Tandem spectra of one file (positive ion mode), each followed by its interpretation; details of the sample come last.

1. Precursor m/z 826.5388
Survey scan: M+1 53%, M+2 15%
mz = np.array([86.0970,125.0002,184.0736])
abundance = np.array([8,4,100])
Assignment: [M+H]+ of PC 40:10, C48H76NO8P. Estimated probability 0.99. Observed at 460 s.
Peak assignments: 184.0736: C5H15NO4P+ | 86.0970: C5H12N+

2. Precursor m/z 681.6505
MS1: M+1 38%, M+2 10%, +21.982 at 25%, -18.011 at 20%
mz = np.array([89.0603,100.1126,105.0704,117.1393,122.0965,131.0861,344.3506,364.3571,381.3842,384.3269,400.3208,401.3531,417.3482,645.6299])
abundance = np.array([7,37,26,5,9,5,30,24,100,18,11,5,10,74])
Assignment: Likely formula C42H84N2O4 ([M+H]+, ion C42H85N2O4+). Likely class: Fatty Acyls. Estimated probability 0.96. Observed at 463 s.
Peak assignments: 645.6299: C42H81N2O2+ | 381.3842: C24H49N2O+ | 131.0861: C10H11+ | 122.0965: C8H12N+ | 117.1393: C6H17N2+ | 105.0704: C8H9+ | 100.1126: C6H14N+
Candidates for C42H84N2O4 [M+H]+, with the chance of each: CCCCCCC(O)CCCCCCCCCCC(=O)NCCCCCCNC(=O)CCCCCCCCCCC(O)CCCCCC 30% | none of these 70%

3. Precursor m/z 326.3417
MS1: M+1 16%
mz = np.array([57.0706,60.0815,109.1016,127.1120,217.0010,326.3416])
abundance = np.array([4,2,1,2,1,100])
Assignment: Likely formula C21H44NO ([M]+, ion C21H44NO+). Estimated probability 0.71. Observed at 458 s.
Peak assignments: 326.3416: C21H44NO+ (precursor) | 127.1120: C8H15O+ | 109.1016: C8H13+ | 60.0815: C3H10N+ | 57.0706: C4H9+

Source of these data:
Source: Danio rerio
MS platform: Thermo Q Exactive HF-X Orbitrap
Time: 4 weeks
Method: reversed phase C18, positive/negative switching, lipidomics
Genotype: wild type
Material: muscle
Sample: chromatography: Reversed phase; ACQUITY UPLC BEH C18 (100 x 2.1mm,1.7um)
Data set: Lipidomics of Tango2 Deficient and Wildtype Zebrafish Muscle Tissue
